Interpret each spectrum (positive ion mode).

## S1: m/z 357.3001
95.0856	1000 C7H11+
81.0701	763 C6H9+
109.1012	535 C8H13+
57.0704	530 C4H9+
121.1012	521 C9H13+
83.0857	521 C6H11+
97.1012	461 C7H13+
71.0859	436 C5H11+
357.3001	415 C21H41O4+ precursor
135.1168	405 C10H15+
69.0702	393 C5H9+
67.0547	381 C5H7+
321.2787	329 C21H37O2+ (loss of 2 H2O)
149.1326	297 C11H17+
123.1168	279 C9H15+
107.0856	266 C8H11+
85.1013	264 C6H13+
93.0699	191 C7H9+
139.1116	189 C9H15O+
163.1482	188 C12H19+
303.2682	178 C21H35O+ (loss of 3 H2O)
293.2841	160 C20H37O+ (loss of CH2O2 + H2O)
97.0648	159 C6H9O+
111.1168	158 C8H15+
275.2731	157 C20H35+ (loss of CH6O4)
55.0548	155 C4H7+
125.0961	153 C8H13O+
153.1275	143 C10H17O+
111.0806	140 C7H11O+
137.1326	137 C10H17+
177.1637	135 C13H21+
167.1432	100 C11H19O+
191.1792	100 C14H23+
79.0546	90 C6H7+
115.0756	83 C6H11O2+
219.2112	62
Result: Lipid MG 18:1 (C21H40O4, [M+H]+); chains and positions are not fixed. Estimated probability 0.96. Retention 7.6 min.

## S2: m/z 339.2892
95.0856	1000 C7H11+
81.0701	841 C6H9+
57.0704	665 C4H9+
69.0702	535 C5H9+
83.0857	535 C6H11+
67.0546	514 C5H7+
109.1013	507 C8H13+
121.1012	500 C9H13+
97.1013	491 C7H13+
135.1168	451 C10H15+
71.0859	418 C5H11+
149.1326	342 C11H17+
85.1014	312 C6H13+
93.0700	312 C7H9+
107.0856	301 C8H11+
55.0547	267 C4H7+
123.1168	229 C9H15+
111.1168	212 C8H15+
97.0648	190 C6H9O+
163.1482	170 C12H19+
111.0806	168 C7H11O+
139.1117	152 C9H15O+
125.0961	148 C8H13O+
79.0544	129 C6H7+
153.1274	120 C10H17O+
275.2730	114 C20H35+ (loss of CH2O2 + H2O)
137.1325	90 C10H17+
177.1637	88 C13H21+
321.2809	81
303.2678	70 C21H35O+ (loss of 2 H2O)
191.1796	68 C14H23+
155.0888	60
293.2834	59 C20H37O+ (loss of CH2O2)
167.1435	56 C11H19O+
219.2111	49 C16H27+
85.0649	47 C5H9O+
Result: C21H39O3+; most likely C21H40O4 as [M+H-H2O]+. No structure assigned. Likely class: Glycerolipids. Estimated probability 0.96. Retention 7.6 min.

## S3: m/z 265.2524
265.2524	1000 C18H33O+ precursor
95.0855	619 C7H11+
69.0702	593 C5H9+
81.0700	506 C6H9+
247.2419	488 C18H31+ (loss of H2O)
83.0857	482 C6H11+
97.1012	480 C7H13+
121.1012	441 C9H13+
109.1013	423 C8H13+
135.1169	393 C10H15+
149.1324	293 C11H17+
67.0546	287 C5H7+
57.0704	272 C4H9+
55.0547	227 C4H7+
97.0649	223 C6H9O+
107.0856	207 C8H11+
93.0698	200 C7H9+
111.1168	191 C8H15+
123.1169	189 C9H15+
71.0859	151 C5H11+
163.1482	143 C12H19+
137.1325	122 C10H17+
85.1013	110 C6H13+
79.0544	101 C6H7+
177.1639	98 C13H21+ (loss of C5H12O)
111.0805	91 C7H11O+
151.1480	87 C11H19+
85.0649	83 C5H9O+
165.1638	81 C12H21+
191.1794	68 C14H23+ (loss of C4H10O)
99.0805	51 C6H11O+
125.0961	47 C8H13O+
96.0890	30
153.1278	30 C10H17O+
139.1118	29 C9H15O+
57.0339	27 C3H5O+
Result: C18H34O2, seen as [M+H-H2O]+: FA 18:1. The chain is known only by its carbons and double bonds. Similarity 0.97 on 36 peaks. Retention 7.6 min.

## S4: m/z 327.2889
95.0855	1000 C7H11+
109.1012	623 C8H13+
83.0857	600 C6H11+
81.0700	595 C6H9+
97.1012	553 C7H13+
186.2214	510
69.0702	410 C5H9+
123.1170	304 C9H15+
111.1169	273 C8H15+
57.0704	246 C4H9+
67.0544	240 C5H7+
71.0857	194 C5H11+
121.1010	163 C9H13+
55.0547	148 C4H7+
291.2673	144
137.1323	139 C10H17+
135.1170	111 C10H15+
263.2720	104
107.0853	103 C8H11+
85.1012	101 C6H13+
273.2569	94
309.2776	58 C20H37O2+ (loss of H2O)
125.1321	55 C9H17+
93.0699	52 C7H9+
149.1322	50 C11H17+
187.2254	47
147.1174	45
71.0494	43 C4H7O+
161.1333	42
85.0648	34 C5H9O+
119.0850	34
105.0702	33 C8H9+
151.1478	33 C11H19+
133.1009	32 C10H13+
89.0596	31
198.9954	31
Result: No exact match. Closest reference: MG 18:1 ([M+H-H2O]+ 339.2894), shifted by -12.0000 (-C). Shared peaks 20, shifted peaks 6. That gives C20H39O3+. The link is tentative. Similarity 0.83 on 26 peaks. Retention 7.7 min.

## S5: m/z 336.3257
95.0855	1000 C7H11+
81.0700	974 C6H9+
319.2994	777 C22H39O+ (loss of NH3)
109.1012	776 C8H13+
69.0703	658 C5H9+
83.0856	625 C6H11+
97.1012	582 C7H13+
67.0546	469 C5H7+
336.3263	455 C22H42NO+ precursor
301.2888	410 C22H37+ (loss of H2O + NH3)
123.1167	401 C9H15+
305.2472	369
57.0704	341 C4H9+
121.1012	341 C9H13+
135.1168	336 C10H15+
55.0548	268 C4H7+
111.1169	245 C8H15+
93.0699	240 C7H9+
133.1012	225 C10H13+
107.0854	213 C8H11+
149.1328	210 C11H17+
119.0855	201 C9H11+
147.1167	182 C11H15+
71.0859	181 C5H11+
161.1326	180 C12H17+
105.0699	166 C8H9+
100.0758	165 C5H10NO+
175.1483	155 C13H19+
137.1324	155 C10H17+
114.0911	128 C6H12NO+
128.1073	112 C7H14NO+
163.1480	111 C12H19+
125.0965	106 C8H13O+
79.0544	104 C6H7+
97.0648	97 C6H9O+
151.1482	95 C11H19+
Result: The ion is C22H42NO+. Estimated probability 0.99. Retention 7.7 min.

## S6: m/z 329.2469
329.2472	1000 C22H33O2+ precursor
121.1011	203 C9H13+
81.0700	198 C6H9+
95.0855	194 C7H11+
93.0699	184 C7H9+
133.1011	170 C10H13+
131.0855	164 C10H11+
119.0855	164 C9H11+
161.1325	156 C12H17+
145.1012	154 C11H13+
107.0855	150 C8H11+
135.1167	150 C10H15+
175.1480	137 C13H19+
147.1168	132 C11H15+
67.0546	130 C5H7+
159.1169	126 C12H15+
109.1012	124 C8H13+
173.1325	119 C13H17+
105.0699	118 C8H9+
187.1481	112 C14H19+
201.1636	104 C15H21+
91.0542	102 C7H7+
117.0698	98 C9H9+
215.1795	94 C16H23+
163.1481	92 C12H19+
311.2365	90 C22H31O+ (loss of H2O)
149.1326	86 C11H17+
293.2255	73 C22H29+ (loss of 2 H2O)
79.0544	72 C6H7+
269.2258	72 C20H29+ (loss of C2H4O2)
123.1167	66 C9H15+
207.1378	62 C13H19O2+
171.1167	59 C13H15+
283.2064	54 C20H27O+ (loss of C2H6O)
135.0804	52 C9H11O+
193.1220	50 C12H17O2+
Result: The ion is C22H33O2+. Estimated probability 1.00. Retention 7.8 min.

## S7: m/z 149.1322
149.1325	1000 C11H17+ precursor
93.0699	594 C7H9+ (loss of C4H8)
107.0855	471 C8H11+ (loss of C3H6)
81.0700	334 C6H9+ (loss of C5H8)
121.1011	248 C9H13+ (loss of C2H4)
79.0544	146 C6H7+ (loss of C5H10)
67.0546	104 C5H7+ (loss of C6H10)
69.0702	88 C5H9+ (loss of C6H8)
95.0854	47 C7H11+ (loss of C4H6)
91.0544	40 C7H7+ (loss of C4H10)
83.0856	36 C6H11+ (loss of C5H6)
55.0547	35 C4H7+ (loss of C7H10)
109.0757	30
108.0887	25
94.0732	25
105.0698	22
110.0837	22
121.0283	16
86.0064	15
122.1047	14
133.0762	14
107.9601	12
108.0555	8
82.0734	7
104.0526	7
Result: The ion is C11H17+. Estimated probability 1.00. Retention 7.8 min.

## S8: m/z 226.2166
226.2166	1000 C14H28NO+ precursor
69.0702	860 C5H9+
191.1793	618 C14H23+ (loss of H2O + NH3)
83.0856	539 C6H11+
97.1012	476 C7H13+
209.1900	411 C14H25O+ (loss of NH3)
95.0855	394 C7H11+
135.1168	390
111.1168	317 C8H15+
109.1012	299 C8H13+
121.1012	293 C9H13+
114.0913	290 C6H12NO+
57.0704	289 C4H9+
100.0756	255 C5H10NO+
81.0700	243 C6H9+
97.0648	209 C6H9O+
55.0547	194 C4H7+
71.0858	188 C5H11+
111.0804	181 C7H11O+
107.0855	170 C8H11+
93.0699	167 C7H9+
149.1324	161 C11H17+ (loss of C3H11NO)
125.0961	157 C8H13O+
128.1069	132 C7H14NO+ (loss of C7H14)
86.0601	121 C4H8NO+
139.1117	112 C9H15O+ (loss of C5H13N)
123.1167	109 C9H15+
67.0545	103 C5H7+
85.1012	96 C6H13+
142.1226	80 C8H16NO+ (loss of C6H12)
184.2061	78 C12H26N+ (loss of C2H2O)
125.1325	77 C9H17+
153.1276	67 C10H17O+ (loss of C4H11N)
72.0811	61 C4H10N+
99.0804	60
143.9192	57
Result: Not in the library, but it fragments like FA 18:1 amide offset by -56.0626 = -C4H8. (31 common, 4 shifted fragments) That gives C14H27NO ([M+H]+). Most simply C4H8 fewer (shorter chain), position undetermined. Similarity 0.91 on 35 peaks. Retention 7.8 min.

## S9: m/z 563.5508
282.2788	1000 C18H36NO+
83.0856	302 C6H11+
247.2420	296 C18H31+
97.1012	291 C7H13+
69.0702	285 C5H9+
265.2524	264 C18H33O+
95.0855	236 C7H11+
135.1168	186 C10H15+
57.0704	164 C4H9+
81.0701	163 C6H9+
111.1168	151 C8H15+
121.1011	135 C9H13+
149.1326	128 C11H17+
109.1012	124 C8H13+
114.0913	124 C6H12NO+
71.0858	115 C5H11+
100.0757	113 C5H10NO+
97.0648	95 C6H9O+
111.0805	94 C7H11O+
163.1481	87 C12H19+
107.0856	84 C8H11+
55.0547	84 C4H7+
125.0962	77 C8H13O+
93.0699	73 C7H9+
283.2821	72
128.1068	68 C7H14NO+
85.1013	67 C6H13+
123.1167	62 C9H15+
67.0546	59 C5H7+
86.0602	56 C4H8NO+
139.1119	50 C9H15O+
125.1322	50 C9H17+
177.1637	47 C13H21+
153.1273	43 C10H17O+
142.1228	40 C8H16NO+
137.1323	39
Result: The ion is C36H71N2O2+. Estimated probability 1.00. Retention 7.8 min.

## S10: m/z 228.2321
228.2322	1000 C14H30NO+ precursor
84.0809	162 C5H10N+
69.0702	127 C5H9+
70.0654	119 C4H8N+
83.0856	116 C6H11+
55.0547	96 C4H7+
97.1013	75 C7H13+
57.0703	67 C4H9+
71.0857	36 C5H11+
210.2217	34 C14H28N+ (loss of H2O)
164.9840	31
116.9517	30
81.0700	28 C6H9+
188.0003	23
67.0547	20 C5H7+
98.0963	12 C6H12N+
102.0911	11 C5H12NO+
211.1264	11
95.0852	11 C7H11+
56.0499	11 C3H6N+
163.9649	11
85.1011	9 C6H13+
117.9594	9
134.9625	8
111.1167	8 C8H15+
145.9171	7
88.0758	6
Result: The ion is C14H30NO+. Estimated probability 1.00. Retention 7.9 min.

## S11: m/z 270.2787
270.2790	1000 C17H36NO+ precursor
228.2323	139 C14H30NO+ (loss of C3H6)
88.0758	103 C4H10NO+
102.0914	58 C5H12NO+
57.0703	48 C4H9+
229.2358	41
71.0858	26 C5H11+
69.0702	24 C5H9+
74.0604	23 C3H8NO+
83.0856	22 C6H11+
116.1070	19 C6H14NO+
55.0547	15 C4H7+
84.0810	13 C5H10N+
70.0654	12 C4H8N+
85.1013	12 C6H13+
97.1012	10 C7H13+
100.0755	9 C5H10NO+
95.0856	8 C7H11+
81.0700	8 C6H9+
130.1227	8 C7H16NO+
71.0494	6 C4H7O+
Result: C17H36NO+; most likely C17H35NO as [M+H]+. No structure assigned. Estimated probability 0.93. Retention 7.9 min.

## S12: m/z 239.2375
95.0855	1000 C7H11+
81.0700	459 C6H9+
83.0857	454 C6H11+
109.1013	378 C8H13+
69.0702	354 C5H9+
67.0547	344 C5H7+
97.1013	229 C7H13+
57.0704	206 C4H9+
89.0596	181
55.0547	152 C4H7+
123.1168	129 C9H15+
71.0858	112 C5H11+
93.0700	80 C7H9+
91.0542	47
85.1012	46 C6H13+
111.1171	40 C8H15+
163.1479	39
121.1013	36
96.0890	32
71.0495	30
133.0853	29
137.1330	29
115.9576	26
135.1168	22
86.0606	20
99.0799	18
106.9943	18
Result: The ion is C16H31O+. Estimated probability 1.00. Retention 7.9 min.

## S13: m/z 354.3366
97.1012	1000 C7H13+
83.0857	883 C6H11+
69.0702	731 C5H9+
95.0855	645 C7H11+
81.0700	592 C6H9+
111.1168	520 C8H15+
57.0704	497 C4H9+
71.0858	418 C5H11+
109.1012	354 C8H13+
319.2993	280 C22H39O+ (loss of H2O + NH3)
55.0547	274 C4H7+
67.0546	235 C5H7+
123.1168	227 C9H15+
85.1013	206 C6H13+
121.1012	186 C9H13+
125.1325	171 C9H17+
354.3371	164 C22H44NO2+ precursor
135.1167	159 C10H15+
301.2885	154
147.1167	126
133.1012	124
149.1326	121 C11H17+
161.1326	118
137.1323	113 C10H17+
175.1482	110
107.0856	108 C8H11+
93.0699	102 C7H9+
155.1430	102
119.0855	85
337.3097	83 C22H41O2+ (loss of NH3)
125.0961	81 C8H13O+
139.1117	81 C9H15O+
189.1637	78
163.1480	78 C12H19+
336.3259	76
97.0649	74 C6H9O+
Result: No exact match. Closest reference: FA 22:1 amide ([M+H]+ 338.3417), shifted by +15.9949 (+O). (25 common, 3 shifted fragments) So [M+H]+ of C22H43NO2. Most simply an extra oxygen (hydroxylated or oxidized form), position undetermined. The formula is firmer than the structure. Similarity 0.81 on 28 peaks. Retention 7.9 min.

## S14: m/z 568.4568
368.3524	1000 C23H46NO2+
311.2937	474 C20H39O2+
123.1167	403 C9H15+
102.0914	350 C5H12NO+
568.4592	218 C33H62NO6+ precursor
81.0701	193 C6H9+
369.3559	82
95.0853	76 C7H11+
59.0496	37
84.0807	32
274.8798	21
67.0546	20
184.0730	20
62.0604	20
176.2120	18
175.1720	17
304.9034	17
92.1154	16
64.0296	15
Result: The ion is C33H62NO6+. Estimated probability 0.99. Retention 8.0 min.

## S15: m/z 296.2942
296.2943	1000 C19H38NO+ precursor
69.0702	686 C5H9+
83.0856	679 C6H11+
95.0855	598 C7H11+
97.1012	545 C7H13+
81.0700	519 C6H9+
57.0704	424 C4H9+
109.1012	371 C8H13+
135.1167	365 C10H15+
121.1011	352 C9H13+
71.0858	319 C5H11+
149.1324	299 C11H17+
111.1168	295 C8H15+
261.2574	235 C19H33+ (loss of H2O + NH3)
55.0547	231 C4H7+
107.0855	220 C8H11+
279.2675	211 C19H35O+ (loss of NH3)
93.0699	201 C7H9+
123.1167	184 C9H15+
114.0911	183 C6H12NO+
163.1480	177
111.0804	175 C7H11O+
100.0756	174 C5H10NO+
97.0648	172 C6H9O+
256.2629	170
67.0546	167 C5H7+
85.1012	167 C6H13+
125.0962	142 C8H13O+
128.1069	139 C7H14NO+
139.1114	109 C9H15O+
86.0601	106 C4H8NO+
125.1324	102 C9H17+
247.2418	98 C18H31+ (loss of CH7NO)
142.1226	95 C8H16NO+
79.0543	94 C6H7+
153.1272	91 C10H17O+
Result: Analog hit: FA 18:1 amide | [M+H]+ | delta +14.0157 | +CH2. (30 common, 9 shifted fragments) Formula C19H37NO, [M+H]+. Likely change: one more CH2 (methylated form or homolog). Retention 8.1 min.

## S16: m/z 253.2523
57.0704	1000 C4H9+
95.0856	878 C7H11+
71.0858	854 C5H11+
81.0700	854 C6H9+
85.1012	755 C6H13+
83.0855	620 C6H11+
109.1012	592 C8H13+
69.0702	549 C5H9+
149.0123	548
97.1012	506 C7H13+
67.0546	448 C5H7+
113.0961	399
253.2520	291 C17H33O+ precursor
131.0017	270
123.1169	244 C9H15+
172.0285	233
111.1167	226 C8H15+
55.0547	138 C4H7+
99.0805	125 C6H11O+
127.1121	117
137.1322	113 C10H17+
219.2117	110
71.0495	104 C4H7O+
97.0646	104
167.0225	104
235.2430	95 C17H31+ (loss of H2O)
56.9653	88
201.1326	85
79.0546	73 C6H7+
151.1470	64
98.0683	63
57.0339	53 C3H5O+
85.0648	53 C5H9O+
121.0249	53
Result: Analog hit: stearic acid | CCCCCCCCCCCCCCCCCC(=O)O | [M+H-H2O]+ | delta -14.0157 | -CH2. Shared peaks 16, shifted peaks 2. That gives C17H33O+. The formula is firmer than the structure. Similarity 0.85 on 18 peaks. Retention 8.1 min.

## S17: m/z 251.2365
251.2367	1000 C17H31O+ precursor
97.0648	857 C6H9O+
81.0700	147 C6H9+
95.0856	135 C7H11+
121.1014	100 C9H13+
67.0546	100 C5H7+
83.0493	95 C5H7O+
135.1169	92 C10H15+
79.0544	90 C6H7+
109.1010	89 C8H13+
57.0704	53 C4H9+
83.0856	48 C6H11+
107.0853	46 C8H11+
123.1169	46 C9H15+
69.0703	42 C5H9+
93.0701	34
71.0858	24
199.8439	23
137.1310	22
50.0581	18
Result: The ion is C17H31O+. Estimated probability 1.00. Retention 8.2 min.

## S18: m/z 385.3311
95.0855	1000 C7H11+
81.0700	910 C6H9+
109.1012	648 C8H13+
97.1012	539 C7H13+
57.0704	523 C4H9+
71.0858	504 C5H11+
83.0857	497 C6H11+
349.3100	470 C23H41O2+ (loss of 2 H2O)
69.0702	459 C5H9+
135.1167	456 C10H15+
121.1012	398 C9H13+
67.0546	388 C5H7+
85.1013	374 C6H13+
385.3315	360 C23H45O4+ precursor
149.1324	308 C11H17+
123.1167	290 C9H15+
107.0856	228 C8H11+
111.1168	206 C8H15+
331.2999	195 C23H39O+ (loss of 3 H2O)
163.1480	179 C12H19+
93.0699	178 C7H9+
125.0960	166 C8H13O+
55.0547	162 C4H7+
139.1117	162 C9H15O+
153.1272	162 C10H17O+
321.3148	161 C22H41O+ (loss of CH2O2 + H2O)
97.0647	151 C6H9O+
303.3050	129 C22H39+ (loss of CH6O4)
111.0806	125 C7H11O+
137.1322	104 C10H17+
167.1429	102 C11H19O+
177.1639	91 C13H21+
191.1795	77 C14H23+
195.1747	76 C13H23O+
181.1590	75 C12H21O+
151.1482	75 C11H19+
Result: C23H45O4+; most likely C23H44O4 as [M+H]+. No structure assigned. Likely class: Fatty Acyls. Estimated probability 0.77. Retention 8.2 min.
Possible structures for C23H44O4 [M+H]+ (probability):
  0.07 Tricosanedioic acid, O=C(O)CCCCCCCCCCCCCCCCCCCCCC(=O)O
  0.93 none of these

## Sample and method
Organism or sample type: Mus musculus
Acquired on: Q Exactive
Preparation in this study: Serum extracted with methanol-water (4:1), with sulfonamide internal standards; reverse-phase C18 LC, Q Exactive, positive electrospray.
Method: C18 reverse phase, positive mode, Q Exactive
Material: serum
Strain: C57BL/6N
Health: healthy
Treatment: control (no sleep deprivation)
Extract: methanol-water (4:1)
Study: ONR Primary - plasma
